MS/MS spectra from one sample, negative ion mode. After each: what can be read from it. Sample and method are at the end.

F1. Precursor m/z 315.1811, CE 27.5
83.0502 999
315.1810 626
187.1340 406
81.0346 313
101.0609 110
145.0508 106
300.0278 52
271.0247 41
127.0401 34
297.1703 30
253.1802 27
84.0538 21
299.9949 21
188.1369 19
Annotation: Ion C16H27O6-, likely [M-H]- of C16H28O6; structure open. Class: Fatty Acyls.
Structure candidates for C16H28O6 [M-H]-, most likely first: O=C(O)CCCCCCCCCOC(=O)CCCCC(=O)O (in silico), p=15%; 2-hydroxy-2-(9-hydroxynonyl)-1,3-dioxonane-4,9-dione, O=C1CCCCC(=O)OC(O)(CCCCCCCCCO)O1, p=8%; 2-hydroxy-2-(5-hydroxynonan-5-yl)-1,3-dioxonane-4,9-dione, CCCCC(O)(CCCC)C1(O)OC(=O)CCCCC(=O)O1, p=3%; none of these, p=74%
Peak assignments: 315.1810 C16H27O6- (precursor); 187.1340 C10H19O3- (loss of C6H8O3); 145.0508 C6H9O4- (loss of C10H18O2); 101.0609 C5H9O2-; 83.0502 C5H7O-; 81.0346 C5H5O-

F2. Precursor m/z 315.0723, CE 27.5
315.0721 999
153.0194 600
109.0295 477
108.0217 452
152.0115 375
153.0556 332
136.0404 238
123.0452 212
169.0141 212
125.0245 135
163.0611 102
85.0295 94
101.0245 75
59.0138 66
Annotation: Ion C13H15O9-, likely [M-H]- of C13H16O9; structure open.
Peak assignments: 315.0721 C13H15O9- (precursor); 169.0141 C7H5O5- (loss of C6H10O4); 163.0611 C6H11O5- (loss of C7H4O4); 153.0556 C8H9O3- (loss of C5H6O6); 153.0194 C7H5O4- (loss of C6H10O5); 152.0115 C7H4O4-•; 125.0245 C6H5O3- (loss of C7H10O6); 123.0452 C7H7O2- (loss of C6H8O7); 109.0295 C6H5O2-; 108.0217 C6H4O2-•; 101.0245 C4H5O3-; 85.0295 C4H5O2-; 59.0138 C2H3O2-

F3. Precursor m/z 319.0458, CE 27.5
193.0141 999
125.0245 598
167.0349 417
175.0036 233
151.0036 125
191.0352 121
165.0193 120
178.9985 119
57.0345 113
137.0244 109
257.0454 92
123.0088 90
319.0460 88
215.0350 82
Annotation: Composition C15H11O8-; not identified further.
Peak assignments: 319.0460 C15H11O8- (precursor); 257.0454 C14H9O5- (loss of CH2O3); 215.0350 C12H7O4- (loss of C3H4O4); 193.0141 C9H5O5- (loss of C6H6O3); 191.0352 C10H7O4- (loss of C5H4O4); 167.0349 C8H7O4- (loss of C7H4O4); 165.0193 C8H5O4- (loss of C7H6O4); 137.0244 C7H5O3- (loss of C8H6O5); 125.0245 C6H5O3- (loss of C9H6O5); 57.0345 C3H5O-

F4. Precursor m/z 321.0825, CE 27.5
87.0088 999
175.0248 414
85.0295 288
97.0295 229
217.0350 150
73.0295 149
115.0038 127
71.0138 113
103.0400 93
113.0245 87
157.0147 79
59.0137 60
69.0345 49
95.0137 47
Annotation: Ion C12H17O10-, likely [M-H]- of C12H18O10; structure open.
Structure candidates for C12H18O10 [M-H]-, most likely first: Lepidimoic acid, CC1OC(O)C(OC2OC(C(=O)O)=CC(O)C2O)C(O)C1O, p=18%; CC(O)C(O)C(O)C(C=O)OC1OC(C(=O)O)=CC(O)C1O, p=6%; CC(O)C1OC(O)C(OC2OC(C(=O)O)=CC(O)C2O)C1O, p=6%; O=C1OC(C(O)CO)C(O)=C1OC1OC(CO)C(O)CC1O, p=3%; none of these, p=67%
Peak assignments: 217.0350 C8H9O7- (loss of C4H8O3); 175.0248 C6H7O6- (loss of C6H10O4); 157.0147 C6H5O5- (loss of C6H12O5); 115.0038 C4H3O4-; 113.0245 C5H5O3-; 103.0400 C4H7O3-; 97.0295 C5H5O2-; 95.0137 C5H3O2-; 87.0088 C3H3O3-; 85.0295 C4H5O2-; 73.0295 C3H5O2-; 71.0138 C3H3O2-; 69.0345 C4H5O-; 59.0137 C2H3O2-

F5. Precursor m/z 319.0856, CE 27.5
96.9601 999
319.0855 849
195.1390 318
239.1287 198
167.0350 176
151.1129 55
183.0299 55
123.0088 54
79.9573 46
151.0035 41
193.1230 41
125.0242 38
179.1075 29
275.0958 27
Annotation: Ion C13H19O7S-, likely [M-H]- of C13H20O7S; structure open.
Peak assignments: 319.0855 C13H19O7S- (precursor); 239.1287 C13H19O4- (loss of SO3); 195.1390 C12H19O2- (loss of CO5S); 193.1230 C12H17O2- (loss of CH2O5S); 183.0299 C8H7O5- (loss of C5H12O2S); 167.0350 C8H7O4- (loss of C5H12O3S); 151.1129 C10H15O- (loss of C3H4O6S); 96.9601 HO4S-

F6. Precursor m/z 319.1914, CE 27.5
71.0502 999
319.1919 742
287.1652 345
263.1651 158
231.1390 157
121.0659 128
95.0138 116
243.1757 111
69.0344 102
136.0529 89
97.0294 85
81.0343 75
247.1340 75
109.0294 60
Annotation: Ion C19H27O4-, likely [M-H]- of C19H28O4; structure open. Class: Fatty Acyls.
Peak assignments: 319.1919 C19H27O4- (precursor); 287.1652 C18H23O3- (loss of CH4O); 263.1651 C16H23O3- (loss of C3H4O); 247.1340 C15H19O3- (loss of C4H8O); 243.1757 C17H23O- (loss of C2H4O3); 231.1390 C15H19O2- (loss of C4H8O2); 121.0659 C8H9O- (loss of C11H18O3); 109.0294 C6H5O2-; 97.0294 C5H5O2-; 95.0138 C5H3O2-; 81.0343 C5H5O-; 71.0502 C4H7O-; 69.0344 C4H5O-

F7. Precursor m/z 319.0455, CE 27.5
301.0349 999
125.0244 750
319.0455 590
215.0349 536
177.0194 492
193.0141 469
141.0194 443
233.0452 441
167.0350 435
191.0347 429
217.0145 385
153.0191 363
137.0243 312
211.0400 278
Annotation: Composition C15H11O8-; not identified further.
Peak assignments: 319.0455 C15H11O8- (precursor); 301.0349 C15H9O7- (loss of H2O); 233.0452 C12H9O5- (loss of C3H2O3); 215.0349 C12H7O4- (loss of C3H4O4); 211.0400 C13H7O3- (loss of C2H4O5); 193.0141 C9H5O5- (loss of C6H6O3); 191.0347 C10H7O4- (loss of C5H4O4); 177.0194 C9H5O4- (loss of C6H6O4); 167.0350 C8H7O4- (loss of C7H4O4); 153.0191 C7H5O4- (loss of C8H6O4); 141.0194 C6H5O4- (loss of C9H6O4); 137.0243 C7H5O3- (loss of C8H6O5); 125.0244 C6H5O3- (loss of C9H6O5)

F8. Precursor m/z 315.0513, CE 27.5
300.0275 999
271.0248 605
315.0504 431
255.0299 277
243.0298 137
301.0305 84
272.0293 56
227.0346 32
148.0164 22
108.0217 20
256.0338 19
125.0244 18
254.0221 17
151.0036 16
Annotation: Putatively 3-O-methylquercetin (C16H12O7, [M-H]-): c1(O)cc(O)cc2oc(-c3ccc(O)c(O)c3)c(OC)c(=O)c12. Belongs to Flavonoids.
Peak assignments: 315.0504 C16H11O7- (precursor); 300.0275 C15H8O7-•; 243.0298 C13H7O5- (loss of C3H4O2); 227.0346 C13H7O4- (loss of C3H4O3)

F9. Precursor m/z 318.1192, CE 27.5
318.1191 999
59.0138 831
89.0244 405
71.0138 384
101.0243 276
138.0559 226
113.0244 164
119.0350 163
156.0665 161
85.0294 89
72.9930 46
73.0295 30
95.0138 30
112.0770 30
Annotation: Ion C13H20NO8-, likely [M-H]- of C13H21NO8; structure open.
Peak assignments: 318.1191 C13H20NO8- (precursor); 156.0665 C7H10NO3- (loss of C6H10O5); 138.0559 C7H8NO2- (loss of C6H12O6); 119.0350 C4H7O4- (loss of C9H13NO4); 113.0244 C5H5O3-; 101.0243 C4H5O3-; 89.0244 C3H5O3-; 85.0294 C4H5O2-; 72.9930 C2HO3-; 71.0138 C3H3O2-; 59.0138 C2H3O2-

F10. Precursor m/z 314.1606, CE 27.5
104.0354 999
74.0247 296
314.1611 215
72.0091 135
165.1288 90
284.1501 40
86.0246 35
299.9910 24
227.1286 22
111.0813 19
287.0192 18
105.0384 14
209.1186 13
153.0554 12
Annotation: Ion C15H24NO6-, likely [M-H]- of C15H25NO6; structure open.
Peak assignments: 314.1611 C15H24NO6- (precursor); 284.1501 C14H22NO5- (loss of CH2O); 165.1288 C11H17O- (loss of C4H7NO5); 104.0354 C3H6NO3-; 74.0247 C2H4NO2-; 72.0091 C2H2NO2-

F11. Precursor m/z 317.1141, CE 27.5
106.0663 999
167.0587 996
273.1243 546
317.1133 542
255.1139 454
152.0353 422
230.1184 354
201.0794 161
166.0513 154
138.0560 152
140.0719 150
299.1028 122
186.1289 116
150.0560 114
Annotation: Ion C16H17N2O5-, likely [M-H]- of C16H18N2O5; structure open.
Peak assignments: 317.1133 C16H17N2O5- (precursor); 273.1243 C15H17N2O3- (loss of CO2); 255.1139 C15H15N2O2- (loss of CH2O3); 230.1184 C14H16NO2- (loss of C2HNO3); 201.0794 C12H11NO2-•; 186.1289 C13H16N- (loss of C3HNO5); 167.0587 C8H9NO3-•; 166.0513 C8H8NO3- (loss of C8H9NO2); 152.0353 C7H6NO3- (loss of C9H11NO2); 150.0560 C8H8NO2- (loss of C8H9NO3); 140.0719 C7H10NO2- (loss of C9H7NO3); 138.0560 C7H8NO2- (loss of C9H9NO3); 106.0663 C7H8N-

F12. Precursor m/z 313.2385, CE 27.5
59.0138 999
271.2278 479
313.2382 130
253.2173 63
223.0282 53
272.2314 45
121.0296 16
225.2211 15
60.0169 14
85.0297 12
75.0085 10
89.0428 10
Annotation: Ion C18H33O4-, likely [M-H]- of C18H34O4; structure open. Class: Fatty Acyls.
Structure candidates for C18H34O4 [M-H]-, most likely first: 11-acetyloxyhexadecanoic acid, CCCCCC(CCCCCCCCCC(=O)O)OC(C)=O, p=10%; 8-acetyloxyhexadecanoic acid, CCCCCCCCC(CCCCCCC(=O)O)OC(C)=O, p=10%; 7-acetyloxyhexadecanoic acid, CCCCCCCCCC(CCCCCC(=O)O)OC(C)=O, p=8%; 9-acetyloxyhexadecanoic acid, CCCCCCCC(CCCCCCCC(=O)O)OC(C)=O, p=7%; none of these, p=65%
Peak assignments: 313.2382 C18H33O4- (precursor); 271.2278 C16H31O3- (loss of C2H2O); 253.2173 C16H29O2- (loss of C2H4O2); 59.0138 C2H3O2-

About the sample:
Source given for the study: Calliandra haematocephala
Acquired on: Q Exactive
Data set: Reference metabolome of Calliandra haematocephala, several tissues, redundant spectra removed
